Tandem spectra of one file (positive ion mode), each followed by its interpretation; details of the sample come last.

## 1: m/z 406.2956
406.296:100[C24H40NO4+ precursor] 388.285:36[C24H38NO3+ loss of H2O] 353.248:14[C24H33O2+ loss of 2 H2O + NH3] 371.259:11[C24H35O3+ loss of H2O + NH3] 159.117:10[C12H15+] 389.289:10 95.086:7[C7H11+] 133.102:7[C10H13+] 145.102:7[C11H13+] 107.086:7[C8H11+] 81.070:7[C6H9+] 105.070:6[C8H9+] 157.101:6[C12H13+] 135.117:6[C10H15+]
Best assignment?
Composition C24H40NO4+; not identified further. Estimated probability 0.97. Retention 196 s.

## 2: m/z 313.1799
267.175:100[C19H23O+ loss of CH2O2] 211.112:42[C15H15O+] 268.178:25 209.133:11[C16H17+] 249.164:10[C19H21+ loss of CH2O2 + H2O] 173.097:9[C12H13O+] 187.112:9[C13H15O+] 313.180:9[C20H25O3+ precursor] 212.116:7 225.128:7[C16H17O+ loss of C4H8O2] 95.086:6[C7H11+] 197.097:5[C14H13O+] 81.070:5[C6H9+] 223.118:4
Annotation?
Composition C20H25O3+; not identified further. Estimated probability 1.00. Retention 192 s.

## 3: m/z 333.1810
257.165:100[C16H21N2O+ loss of C2H4O3] 333.181:46[C18H25N2O4+ precursor] 301.155:25[C17H21N2O3+ loss of CH4O] 258.169:19 302.162:14 245.129:9[C14H17N2O2+ loss of C4H8O2] 120.081:7[C8H10N+] 219.138:7[C14H19O2+] 243.150:7[C15H19N2O+ loss of C3H6O3] 260.152:6 162.092:5[C10H12NO+] 95.086:5[C7H11+] 268.178:5 81.070:4[C6H9+]
What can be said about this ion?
C18H25N2O4+; most likely C18H24N2O4 as [M+H]+. No structure assigned. Estimated probability 0.95. Retention 195 s.

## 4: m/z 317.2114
317.211:100[C20H29O3+ precursor] 237.149:100[C14H21O3+ loss of C6H8] 107.086:94[C8H11+] 121.102:64[C9H13+] 166.087:41 283.155:39 148.076:38 219.138:34[C14H19O2+ loss of C6H10O] 253.196:30[C19H25+ loss of CH2O2 + H2O] 175.149:29[C13H19+] 237.131:27 145.102:27[C11H13+] 81.070:27[C6H9+] 109.102:27[C8H13+]
Annotation?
Composition C20H29O3+; not identified further. Estimated probability 0.99. Retention 195 s.

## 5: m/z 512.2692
126.022:100[C2H8NO3S+] 387.253:39[C24H35O4+] 208.064:12[C7H14NO4S+] 388.256:11 95.086:11[C7H11+] 105.070:10[C8H9+] 323.237:10 145.102:10[C11H13+] 351.232:9[C24H31O2+] 147.117:9[C11H15+] 369.243:8[C24H33O3+] 159.117:8[C12H15+] 93.070:8[C7H9+] 107.086:7[C8H11+]
What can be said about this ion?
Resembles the [M+H-2H2O]+ spectrum of taurohyocholic acid (CC(CCC(=O)NCCS(=O)(=O)O)C1CCC2C3C(O)C(O)C4CC(O)CCC4(C)C3CCC12C, m/z 480.2778); the precursor differs by +O2. 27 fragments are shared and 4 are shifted. That gives C26H42NO7S+. Likely change: two more oxygens. Treat the relationship as a lead only. Retention 197 s.

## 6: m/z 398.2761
131.071:100[C6H11O3+] 59.050:78[C3H7O+] 103.076:14[C5H11O2+] 132.074:7 117.091:7[C6H13O2+] 329.211:7 347.222:6 126.023:4 147.117:4 311.200:4 107.086:4 95.086:3 159.117:3 133.102:3
Which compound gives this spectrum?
C18H40NO8+; most likely C18H36O8 as [M+NH4]+. No structure assigned. Estimated probability 0.96. Retention 195 s.
Candidates for C18H36O8 [M+NH4]+, with the chance of each: 0.20 CC(O)COC(C)COC(C)COC(C)COC(C)COC(C)C(=O)O (in silico) | 0.03 CC(O)COC(C)COC(C)COC(C)C(=O)OC(C)COC(C)CO | 0.77 not listed

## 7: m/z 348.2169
267.175:100[C19H23O+ loss of CH7NO3] 331.191:45[C20H27O4+ loss of NH3] 285.185:34[C19H25O2+ loss of CH5NO2] 211.112:26 268.178:22 313.180:16[C20H25O3+ loss of H2O + NH3] 209.133:11 332.194:10 148.076:9 249.164:9[C19H21+ loss of CH9NO4] 286.189:9 303.196:6[C19H27O3+ loss of CH3NO] 243.175:6[C17H23O+] 95.086:6[C7H11+]
What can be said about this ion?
C20H30NO4+; most likely C20H26O4 as [M+NH4]+. No structure assigned. Estimated probability 0.96. Retention 193 s.
Candidates for C20H26O4 [M+NH4]+, with the chance of each: 0.07 C=C(CO)c1ccc2c(c1)C(O)CC1C(C)(C(=O)O)CCCC21C | 0.03 15-Hydroxy-7-oxodehydroabietic acid, CC(C)(O)c1ccc2c(c1)C(=O)CC1C(C)(C(=O)O)CCCC21C | 0.90 not listed

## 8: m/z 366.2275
267.175:100[C19H23O+ loss of CH9NO4] 331.191:34[C20H27O4+ loss of H2O + NH3] 211.112:27 285.185:26[C19H25O2+ loss of CH7NO3] 268.178:23 313.180:18[C20H25O3+ loss of 2 H2O + NH3] 209.133:10 332.194:9 249.164:8[C19H21+] 286.189:6 173.097:5[C12H13O+] 212.116:5 187.112:5[C13H15O+] 314.184:4
What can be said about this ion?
C20H32NO5+; most likely C20H28O5 as [M+NH4]+. No structure assigned. Estimated probability 0.95. Retention 191 s.

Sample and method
Sample origin: Mus musculus
Instrument: Q Exactive
Preparation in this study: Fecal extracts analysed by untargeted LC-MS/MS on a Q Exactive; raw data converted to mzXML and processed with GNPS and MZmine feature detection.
Material: feces
Project: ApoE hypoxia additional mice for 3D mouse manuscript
